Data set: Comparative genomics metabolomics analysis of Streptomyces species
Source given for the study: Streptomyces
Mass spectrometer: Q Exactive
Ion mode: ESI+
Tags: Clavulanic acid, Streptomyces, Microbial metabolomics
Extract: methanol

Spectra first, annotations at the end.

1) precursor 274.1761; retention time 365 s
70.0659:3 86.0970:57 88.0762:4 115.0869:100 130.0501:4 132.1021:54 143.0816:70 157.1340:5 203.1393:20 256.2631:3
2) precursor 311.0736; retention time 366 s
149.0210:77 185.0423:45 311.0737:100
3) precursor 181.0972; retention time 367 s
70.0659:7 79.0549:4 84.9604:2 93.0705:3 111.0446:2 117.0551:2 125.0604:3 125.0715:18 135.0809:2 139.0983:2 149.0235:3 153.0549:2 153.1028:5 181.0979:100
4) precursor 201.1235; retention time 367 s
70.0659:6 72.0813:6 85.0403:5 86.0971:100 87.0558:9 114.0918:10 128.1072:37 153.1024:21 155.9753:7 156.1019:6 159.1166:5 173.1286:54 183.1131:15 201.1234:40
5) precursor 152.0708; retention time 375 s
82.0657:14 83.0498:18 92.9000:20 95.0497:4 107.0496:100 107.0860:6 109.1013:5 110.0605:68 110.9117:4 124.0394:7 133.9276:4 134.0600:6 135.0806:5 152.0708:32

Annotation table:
1 (274.1761): Ion C12H24N3O4+, likely [M+H]+ of C12H23N3O4; structure open.
Candidates for C12H23N3O4 [M+H]+, with the chance of each: Ala-Ala-Leu, CC(C)CC(NC(=O)C(C)NC(=O)C(C)N)C(=O)O, p=0.19; Ala-Ala-Ile, CCC(C)C(NC(=O)C(C)NC(=O)C(C)N)C(=O)O, p=0.14; other, p=0.67
Peaks: 86.0970 C5H12N+ (C7H12N2O4 lost); 115.0869 C5H11N2O+ (C7H13NO3 lost); 132.1021 C6H14NO2+ (C6H10N2O2 lost); 143.0816 C6H11N2O2+ (C6H13NO2 lost); 157.1340 C8H17N2O+ (C4H7NO3 lost); 203.1393 C9H19N2O3+ (C3H5NO lost)
2 (311.0736): Ion C12H16NaO8+, likely [M+Na]+ of C12H16O8; structure open. Class: Organooxygen compounds.
Candidates for C12H16O8 [M+Na]+, with the chance of each: Glucosylisomaltol, CC(=O)c1occc1OC1OC(CO)C(O)C(O)C1O, p=0.10; Cc1occc(=O)c1OC1OC(CO)C(O)C(O)C1O, p=0.09; other, p=0.81
Peaks: 149.0210 C6H6NaO3+ (C6H10O5 lost); 185.0423 C6H10NaO5+ (C6H6O3 lost); 311.0737 C12H16NaO8+ (precursor)
3 (181.0972): Composition C9H13N2O2+; not identified further.
Peaks: 70.0659 C4H8N+ (C5H5NO2 lost); 79.0549 C6H7+ (C3H6N2O2 lost); 93.0705 C7H9+ (C2H4N2O2 lost); 111.0446 C6H7O2+ (C3H6N2 lost); 125.0604 C7H9O2+ (C2H4N2 lost); 125.0715 C6H9N2O+ (C3H4O lost); 153.1028 C8H13N2O+ (CO lost); 181.0979 C9H13N2O2+ (precursor)
4 (201.1235): Composition C9H17N2O3+; not identified further.
Peaks: 70.0659 C4H8N+ (C5H9NO3 lost); 72.0813 C4H10N+ (C5H7NO3 lost); 85.0403 C3H5N2O+ (C6H12O2 lost); 86.0971 C5H12N+ (C4H5NO3 lost); 87.0558 C3H7N2O+ (C6H10O2 lost); 114.0918 C6H12NO+ (C3H5NO2 lost); 128.1072 C7H14NO+ (C2H3NO2 lost); 153.1024 C8H13N2O+ (CH4O2 lost); 156.1019 C8H14NO2+ (CH3NO lost); 173.1286 C8H17N2O2+ (CO lost); 183.1131 C9H15N2O2+ (H2O lost); 201.1234 C9H17N2O3+ (precursor)
5 (152.0708): Composition C8H10NO2+; not identified further.
Peaks: 82.0657 C5H8N+ (C3H2O2 lost); 83.0498 C5H7O+ (C3H3NO lost); 107.0496 C7H7O+ (CH3NO lost); 110.0605 C6H8NO+ (C2H2O lost); 124.0394 C6H6NO2+ (C2H4 lost); 134.0600 C8H8NO+ (H2O lost); 152.0708 C8H10NO2+ (precursor)
